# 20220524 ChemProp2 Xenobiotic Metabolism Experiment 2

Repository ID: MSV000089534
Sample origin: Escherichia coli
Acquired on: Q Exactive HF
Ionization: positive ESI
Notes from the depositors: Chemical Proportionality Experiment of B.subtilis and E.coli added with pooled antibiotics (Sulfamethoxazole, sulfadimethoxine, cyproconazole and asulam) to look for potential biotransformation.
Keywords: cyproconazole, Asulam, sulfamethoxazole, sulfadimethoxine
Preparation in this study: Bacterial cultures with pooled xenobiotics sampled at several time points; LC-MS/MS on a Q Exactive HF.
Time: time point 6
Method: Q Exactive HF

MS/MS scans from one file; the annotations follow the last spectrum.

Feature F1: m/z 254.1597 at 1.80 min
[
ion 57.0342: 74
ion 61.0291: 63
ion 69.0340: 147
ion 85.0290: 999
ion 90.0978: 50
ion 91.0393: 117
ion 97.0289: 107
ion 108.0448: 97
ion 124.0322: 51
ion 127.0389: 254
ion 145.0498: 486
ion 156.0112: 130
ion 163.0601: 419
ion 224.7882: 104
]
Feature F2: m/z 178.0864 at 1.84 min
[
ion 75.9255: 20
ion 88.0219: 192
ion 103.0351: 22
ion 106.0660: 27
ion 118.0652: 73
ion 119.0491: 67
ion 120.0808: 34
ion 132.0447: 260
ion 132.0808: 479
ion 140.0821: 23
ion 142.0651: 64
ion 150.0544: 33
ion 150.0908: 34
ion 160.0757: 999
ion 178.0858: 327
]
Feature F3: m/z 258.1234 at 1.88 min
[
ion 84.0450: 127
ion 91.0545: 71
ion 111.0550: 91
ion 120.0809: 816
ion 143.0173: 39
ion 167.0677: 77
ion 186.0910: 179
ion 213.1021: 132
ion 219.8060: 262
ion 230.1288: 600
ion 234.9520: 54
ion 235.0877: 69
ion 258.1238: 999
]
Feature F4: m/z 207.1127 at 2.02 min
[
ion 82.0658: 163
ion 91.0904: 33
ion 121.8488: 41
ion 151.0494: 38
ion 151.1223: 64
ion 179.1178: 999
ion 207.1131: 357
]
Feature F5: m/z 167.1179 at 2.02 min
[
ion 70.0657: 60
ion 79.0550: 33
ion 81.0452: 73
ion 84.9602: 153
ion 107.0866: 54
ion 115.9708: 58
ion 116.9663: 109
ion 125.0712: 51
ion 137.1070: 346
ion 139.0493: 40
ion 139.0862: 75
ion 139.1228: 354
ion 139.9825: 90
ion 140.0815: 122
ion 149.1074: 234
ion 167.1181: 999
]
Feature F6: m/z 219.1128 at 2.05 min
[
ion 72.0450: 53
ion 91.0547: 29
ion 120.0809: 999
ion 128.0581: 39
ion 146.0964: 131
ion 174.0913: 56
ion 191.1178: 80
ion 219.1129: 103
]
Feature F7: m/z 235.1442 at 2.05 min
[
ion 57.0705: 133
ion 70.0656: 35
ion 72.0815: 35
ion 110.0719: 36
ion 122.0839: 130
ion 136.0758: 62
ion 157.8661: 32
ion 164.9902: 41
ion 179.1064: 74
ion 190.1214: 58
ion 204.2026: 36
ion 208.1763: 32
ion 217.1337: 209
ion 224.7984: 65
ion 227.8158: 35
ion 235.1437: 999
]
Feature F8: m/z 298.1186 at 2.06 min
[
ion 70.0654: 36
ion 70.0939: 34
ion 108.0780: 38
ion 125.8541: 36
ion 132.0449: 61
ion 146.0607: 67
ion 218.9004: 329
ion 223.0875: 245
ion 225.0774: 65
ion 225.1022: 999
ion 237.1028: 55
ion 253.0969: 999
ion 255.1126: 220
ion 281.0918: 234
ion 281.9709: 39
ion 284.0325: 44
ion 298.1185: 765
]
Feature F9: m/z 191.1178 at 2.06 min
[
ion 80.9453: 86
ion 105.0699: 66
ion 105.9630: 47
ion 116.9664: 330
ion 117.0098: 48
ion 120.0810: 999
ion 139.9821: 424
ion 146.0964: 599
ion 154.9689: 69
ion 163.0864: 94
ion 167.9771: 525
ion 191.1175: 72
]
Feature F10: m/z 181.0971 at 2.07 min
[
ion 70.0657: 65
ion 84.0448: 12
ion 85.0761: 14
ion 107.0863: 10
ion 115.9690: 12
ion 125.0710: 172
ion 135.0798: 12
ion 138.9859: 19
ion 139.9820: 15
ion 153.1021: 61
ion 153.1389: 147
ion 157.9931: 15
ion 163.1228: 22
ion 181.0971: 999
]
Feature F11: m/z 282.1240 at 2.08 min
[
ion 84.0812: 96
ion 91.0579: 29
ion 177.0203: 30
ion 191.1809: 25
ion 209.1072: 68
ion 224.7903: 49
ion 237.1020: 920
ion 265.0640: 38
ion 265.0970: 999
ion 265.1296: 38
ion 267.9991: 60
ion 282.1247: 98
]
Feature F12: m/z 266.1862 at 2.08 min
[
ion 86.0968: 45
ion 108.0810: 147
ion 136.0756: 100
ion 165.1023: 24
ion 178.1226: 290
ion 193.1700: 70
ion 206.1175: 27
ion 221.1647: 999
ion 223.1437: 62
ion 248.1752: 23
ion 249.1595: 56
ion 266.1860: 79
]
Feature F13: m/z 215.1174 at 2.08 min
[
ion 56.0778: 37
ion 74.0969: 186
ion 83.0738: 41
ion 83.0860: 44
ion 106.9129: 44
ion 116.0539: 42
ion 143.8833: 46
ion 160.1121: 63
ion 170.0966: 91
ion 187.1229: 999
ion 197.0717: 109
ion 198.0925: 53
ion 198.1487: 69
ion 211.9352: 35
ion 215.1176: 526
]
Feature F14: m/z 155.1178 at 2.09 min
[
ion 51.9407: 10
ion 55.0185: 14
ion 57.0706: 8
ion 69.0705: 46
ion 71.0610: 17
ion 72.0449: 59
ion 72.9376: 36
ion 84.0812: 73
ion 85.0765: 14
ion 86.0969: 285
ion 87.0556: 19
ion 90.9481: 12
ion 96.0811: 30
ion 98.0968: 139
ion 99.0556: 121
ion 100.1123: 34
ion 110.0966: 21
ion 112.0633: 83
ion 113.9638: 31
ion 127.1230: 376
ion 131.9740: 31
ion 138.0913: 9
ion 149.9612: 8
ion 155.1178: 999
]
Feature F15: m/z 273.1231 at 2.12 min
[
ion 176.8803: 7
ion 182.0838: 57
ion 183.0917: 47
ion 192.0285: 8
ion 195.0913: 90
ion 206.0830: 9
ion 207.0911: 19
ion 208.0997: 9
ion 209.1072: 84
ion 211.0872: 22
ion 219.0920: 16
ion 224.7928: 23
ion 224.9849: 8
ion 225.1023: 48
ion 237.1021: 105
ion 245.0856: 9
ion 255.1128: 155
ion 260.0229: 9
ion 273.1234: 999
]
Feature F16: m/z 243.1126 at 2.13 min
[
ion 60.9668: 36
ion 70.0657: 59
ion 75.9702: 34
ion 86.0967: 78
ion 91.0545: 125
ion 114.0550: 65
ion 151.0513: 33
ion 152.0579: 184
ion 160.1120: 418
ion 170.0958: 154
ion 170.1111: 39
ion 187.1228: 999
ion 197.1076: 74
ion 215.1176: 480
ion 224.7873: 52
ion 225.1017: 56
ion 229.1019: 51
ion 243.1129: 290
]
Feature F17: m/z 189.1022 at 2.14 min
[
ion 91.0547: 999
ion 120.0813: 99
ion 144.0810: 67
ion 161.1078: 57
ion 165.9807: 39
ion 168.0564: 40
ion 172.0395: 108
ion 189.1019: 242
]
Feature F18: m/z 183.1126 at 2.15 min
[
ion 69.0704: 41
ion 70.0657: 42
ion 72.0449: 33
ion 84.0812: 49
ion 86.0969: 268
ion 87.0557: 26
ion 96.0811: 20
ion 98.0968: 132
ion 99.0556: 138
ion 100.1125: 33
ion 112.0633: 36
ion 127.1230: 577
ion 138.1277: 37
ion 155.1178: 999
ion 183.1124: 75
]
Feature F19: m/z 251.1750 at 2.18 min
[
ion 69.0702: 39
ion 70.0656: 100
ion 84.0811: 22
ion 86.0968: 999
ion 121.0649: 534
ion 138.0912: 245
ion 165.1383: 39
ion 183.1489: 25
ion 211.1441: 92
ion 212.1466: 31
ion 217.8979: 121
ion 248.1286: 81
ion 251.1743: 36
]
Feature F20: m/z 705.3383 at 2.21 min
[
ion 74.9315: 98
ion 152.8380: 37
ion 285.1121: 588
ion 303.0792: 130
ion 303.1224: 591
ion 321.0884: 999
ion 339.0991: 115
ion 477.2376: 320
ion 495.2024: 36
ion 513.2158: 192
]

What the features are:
F1 (254.1597): Likely formula C10H20O6 ([M+NH4]+, ion C10H24NO6+). (p = 0.96).
Ranked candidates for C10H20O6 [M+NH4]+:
  29% Butyl-a-glucopyranoside, CCCCOC1OC(CO)C(O)C(O)C1O
  9% 2-butan-2-yloxy-6-(hydroxymethyl)oxane-3,4,5-triol, CCC(C)OC1OC(CO)C(O)C(O)C1O
  7% 2-(hydroxymethyl)-6-(2-methylpropoxy)oxane-3,4,5-triol, CC(C)COC1OC(CO)C(O)C(O)C1O
  3% n-butyl-beta-d-fructopyranoside, CCCCOC1(CO)OCC(O)C(O)C1O
  52% not listed
Peak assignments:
  m/z 57.0342 C3H5O+ (C7H19NO5 lost)
  m/z 61.0291 C2H5O2+ (C8H19NO4 lost)
  m/z 69.0340 C4H5O+ (C6H19NO5 lost)
  m/z 85.0290 C4H5O2+ (C6H19NO4 lost)
  m/z 91.0393 C3H7O3+ (C7H17NO3 lost)
  m/z 97.0289 C5H5O2+ (C5H19NO4 lost)
  m/z 127.0389 C6H7O3+ (C4H17NO3 lost)
F2 (178.0864): Likely formula C10H11NO2 ([M+H]+, ion C10H12NO2+).
Ranked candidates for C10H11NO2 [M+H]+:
  9% 3-(2-hydroxyethyl)-1,3-dihydroindol-2-one, O=C1Nc2ccccc2C1CCO
  8% 3-hydroxy-1,3,4,5-tetrahydro-1-benzazepin-2-one, O=C1Nc2ccccc2CCC1O
  4% 3a-Hydroxyfuroindoline, OC12CCOC1Nc1ccccc12
  3% CC1c2ccccc2NC(=O)C1O (in silico)
  76% not listed
Peak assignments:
  m/z 118.0652 C8H8N+ (C2H4O2 lost)
  m/z 119.0491 C8H7O+ (C2H5NO lost)
  m/z 132.0447 C8H6NO+ (C2H6O lost)
  m/z 132.0808 C9H10N+ (CH2O2 lost)
  m/z 142.0651 C10H8N+ (2 H2O lost)
  m/z 160.0757 C10H10NO+ (H2O lost)
  m/z 178.0858 precursor
F3 (258.1234): The ion is C14H16N3O2+. Class: Carboxylic acids and derivatives. (p = 1.00).
Peak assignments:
  m/z 84.0450 C4H6NO+ (C10H10N2O lost)
  m/z 91.0545 C7H7+ (C7H9N3O2 lost)
  m/z 111.0550 C5H7N2O+ (C9H9NO lost)
  m/z 120.0809 C8H10N+ (C6H6N2O2 lost)
  m/z 186.0910 C12H12NO+ (C2H4N2O lost)
  m/z 213.1021 C13H13N2O+ (CH3NO lost)
  m/z 230.1288 C13H16N3O+ (CO lost)
  m/z 258.1238 precursor
F4 (207.1127): The ion is C11H15N2O2+.
Ranked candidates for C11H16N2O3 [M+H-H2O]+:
  13% O=C(O)C1CCCN1C(=O)C1=NCCCC1 (in silico)
  87% not listed
Peak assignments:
  m/z 82.0658 C5H8N+ (C6H7NO2 lost)
  m/z 151.1223 C9H15N2+ (C2O2 lost)
  m/z 179.1178 C10H15N2O+ (CO lost)
  m/z 207.1131 precursor
F5 (167.1179): The ion is C9H15N2O+. (p = 0.99).
Peak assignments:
  m/z 70.0657 C4H8N+ (C5H7NO lost)
  m/z 79.0550 C6H7+ (C3H8N2O lost)
  m/z 81.0452 C4H5N2+ (C5H10O lost)
  m/z 107.0866 C8H11+ (CH4N2O lost)
  m/z 125.0712 C6H9N2O+ (C3H6 lost)
  m/z 137.1070 C8H13N2+ (CH2O lost)
  m/z 139.0862 C7H11N2O+ (C2H4 lost)
  m/z 139.1228 C8H15N2+ (CO lost)
  m/z 149.1074 C9H13N2+ (H2O lost)
  m/z 167.1181 precursor
F6 (219.1128): The ion is C12H15N2O2+. (p = 1.00).
Ranked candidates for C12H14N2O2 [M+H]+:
  46% Cyclo(L-Phe-Ala), CC1NC(=O)C(Cc2ccccc2)NC1=O
  54% not listed
Peak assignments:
  m/z 72.0450 C3H6NO+ (C9H9NO lost)
  m/z 120.0809 C8H10N+ (C4H5NO2 lost)
  m/z 146.0964 C10H12N+ (C2H3NO2 lost)
  m/z 174.0913 C11H12NO+ (CH3NO lost)
  m/z 191.1178 C11H15N2O+ (CO lost)
  m/z 219.1129 precursor
F7 (235.1442): The ion is C13H19N2O2+. (p = 0.97).
Peak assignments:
  m/z 57.0705 C4H9+ (C9H10N2O2 lost)
  m/z 70.0656 C4H8N+ (C9H11NO2 lost)
  m/z 72.0815 C4H10N+ (C9H9NO2 lost)
  m/z 122.0839 C7H10N2+•
  m/z 136.0758 C8H10NO+ (C5H9NO lost)
  m/z 179.1064 C11H15O2+ (C2H4N2 lost)
  m/z 217.1337 C13H17N2O+ (H2O lost)
  m/z 235.1437 precursor
F8 (298.1186): Likely formula C16H15N3O3 ([M+H]+, ion C16H16N3O3+). (p = 0.91).
Peak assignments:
  m/z 132.0449 C8H6NO+ (C8H10N2O2 lost)
  m/z 146.0607 C9H8NO+ (C7H8N2O2 lost)
  m/z 223.0875 C14H11N2O+ (C2H5NO2 lost)
  m/z 225.1022 C14H13N2O+ (C2H3NO2 lost)
  m/z 237.1028 C15H13N2O+ (CH3NO2 lost)
  m/z 253.0969 C15H13N2O2+ (CH3NO lost)
  m/z 255.1126 C15H15N2O2+ (HNCO lost)
  m/z 281.0918 C16H13N2O3+ (NH3 lost)
  m/z 298.1185 precursor
F9 (191.1178): The ion is C11H15N2O+.
Peak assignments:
  m/z 105.0699 C8H9+ (C3H6N2O lost)
  m/z 120.0810 C8H10N+ (C3H5NO lost)
  m/z 146.0964 C10H12N+ (CH3NO lost)
  m/z 163.0864 C9H11N2O+ (C2H4 lost)
  m/z 191.1175 precursor
F10 (181.0971): The ion is C9H13N2O2+. May be an in-source fragment. (p = 0.98).
Peak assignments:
  m/z 70.0657 C4H8N+ (C5H5NO2 lost)
  m/z 84.0448 C4H6NO+ (C5H7NO lost)
  m/z 85.0761 C4H9N2+ (C5H4O2 lost)
  m/z 107.0863 C8H11+ (CH2N2O2 lost)
  m/z 125.0710 C6H9N2O+ (C3H4O lost)
  m/z 153.1021 C8H13N2O+ (CO lost)
  m/z 181.0971 precursor
F11 (282.1240): The ion is C16H16N3O2+.
Peak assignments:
  m/z 84.0812 C5H10N+ (C11H6N2O2 lost)
  m/z 209.1072 C14H13N2+ (C2H3NO2 lost)
  m/z 237.1020 C15H13N2O+ (CH3NO lost)
  m/z 265.0970 C16H13N2O2+ (NH3 lost)
  m/z 282.1247 precursor
F12 (266.1862): Tentative composition C14H24N3O2+. (p = 0.82).
Peak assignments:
  m/z 86.0968 C5H12N+ (C9H12N2O2 lost)
  m/z 108.0810 C7H10N+ (C7H14N2O2 lost)
  m/z 136.0756 C8H10NO+ (C6H14N2O lost)
  m/z 178.1226 C11H16NO+ (C3H8N2O lost)
  m/z 193.1700 C12H21N2+ (C2H3NO2 lost)
  m/z 221.1647 C13H21N2O+ (CH3NO lost)
  m/z 223.1437 C12H19N2O2+ (C2H5N lost)
  m/z 249.1595 C14H21N2O2+ (NH3 lost)
  m/z 266.1860 precursor
F13 (215.1174): The ion is C13H15N2O+.
Peak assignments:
  m/z 83.0860 C6H11+ (C7H4N2O lost)
  m/z 160.1121 C11H14N+ (C2HNO lost)
  m/z 170.0966 C12H12N+ (CH3NO lost)
  m/z 187.1229 C12H15N2+ (CO lost)
  m/z 198.0925 C13H12NO+ (NH3 lost)
  m/z 215.1176 precursor
F14 (155.1178): The ion is C8H15N2O+. (p = 1.00).
Peak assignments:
  m/z 69.0705 C5H9+ (C3H6N2O lost)
  m/z 71.0610 C3H7N2+ (C5H8O lost)
  m/z 72.0449 C3H6NO+ (C5H9N lost)
  m/z 84.0812 C5H10N+ (C3H5NO lost)
  m/z 86.0969 C5H12N+ (C3H3NO lost)
  m/z 87.0556 C3H7N2O+ (C5H8 lost)
  m/z 96.0811 C6H10N+ (C2H5NO lost)
  m/z 98.0968 C6H12N+ (C2H3NO lost)
  m/z 99.0556 C4H7N2O+ (C4H8 lost)
  m/z 100.1123 C6H14N+ (C2HNO lost)
  m/z 110.0966 C7H12N+ (CH3NO lost)
  m/z 127.1230 C7H15N2+ (CO lost)
  m/z 155.1178 precursor
F15 (273.1231): Likely formula C15H16N2O3 ([M+H]+, ion C15H17N2O3+). Class: Harmala alkaloids. (p = 0.98).
Ranked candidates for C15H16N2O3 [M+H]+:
  19% OCC(O)C(O)Cc1nccc2c1[nH]c1ccccc12 (in silico)
  4% 4-(9H-Pyrido[3,4-b]indol-1-yl)-1,2,4-butanetriol, OCC(O)CC(O)c1nccc2c1[nH]c1ccccc12
  77% not listed
Peak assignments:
  m/z 182.0838 C12H10N2+•
  m/z 183.0917 C12H11N2+ (C3H6O3 lost)
  m/z 195.0913 C13H11N2+ (C2H6O3 lost)
  m/z 207.0911 C14H11N2+ (CH6O3 lost)
  m/z 209.1072 C14H13N2+ (CH2O2 + H2O lost)
  m/z 211.0872 C13H11N2O+ (C2H6O2 lost)
  m/z 219.0920 C15H11N2+ (3 H2O lost)
  m/z 225.1023 C14H13N2O+ (CH4O2 lost)
  m/z 237.1021 C15H13N2O+ (2 H2O lost)
  m/z 255.1128 C15H15N2O2+ (H2O lost)
  m/z 273.1234 precursor
F16 (243.1126): The ion is C14H15N2O2+.
Peak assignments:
  m/z 70.0657 C4H8N+ (C10H7NO2 lost)
  m/z 91.0545 C7H7+ (C7H8N2O2 lost)
  m/z 114.0550 C5H8NO2+ (C9H7N lost)
  m/z 152.0579 C7H8N2O2+•
  m/z 160.1120 C11H14N+ (C3HNO2 lost)
  m/z 170.0958 C12H12N+ (C2H3NO2 lost)
  m/z 187.1228 C12H15N2+ (C2O2 lost)
  m/z 197.1076 C13H13N2+ (CH2O2 lost)
  m/z 215.1176 C13H15N2O+ (CO lost)
  m/z 225.1017 C14H13N2O+ (H2O lost)
  m/z 243.1129 precursor
F17 (189.1022): The ion is C11H13N2O+. May be an in-source fragment. (p = 0.97).
Peak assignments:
  m/z 91.0547 C7H7+ (C4H6N2O lost)
  m/z 120.0813 C8H10N+ (C3H3NO lost)
  m/z 144.0810 C10H10N+ (CH3NO lost)
  m/z 161.1078 C10H13N2+ (CO lost)
  m/z 189.1019 precursor
F18 (183.1126): The ion is C9H15N2O2+. Class: Carboxylic acids and derivatives. (p = 0.97).
Ranked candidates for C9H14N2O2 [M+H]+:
  22% Cyclo(dehydroala-Leu), C=C1NC(=O)C(CC(C)C)NC1=O
  4% Cyclo-(dehydroAla-Ile), C=C1NC(=O)C(C(C)CC)NC1=O
  74% not listed
Peak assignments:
  m/z 69.0704 C5H9+ (C4H6N2O2 lost)
  m/z 70.0657 C4H8N+ (C5H7NO2 lost)
  m/z 84.0812 C5H10N+ (C4H5NO2 lost)
  m/z 86.0969 C5H12N+ (C4H3NO2 lost)
  m/z 98.0968 C6H12N+ (C3H3NO2 lost)
  m/z 99.0556 C4H7N2O+ (C5H8O lost)
  m/z 127.1230 C7H15N2+ (C2O2 lost)
  m/z 155.1178 C8H15N2O+ (CO lost)
  m/z 183.1124 precursor
F19 (251.1750): Likely formula C14H22N2O2 ([M+H]+, ion C14H23N2O2+). Class: Carboxylic acids and derivatives.
Peak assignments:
  m/z 70.0656 C4H8N+ (C10H15NO2 lost)
  m/z 86.0968 C5H12N+ (C9H11NO2 lost)
  m/z 121.0649 C8H9O+ (C6H14N2O lost)
  m/z 138.0912 C8H12NO+ (C6H11NO lost)
  m/z 211.1441 C11H19N2O2+ (C3H4 lost)
  m/z 251.1743 precursor
F20 (705.3383): Unknown.
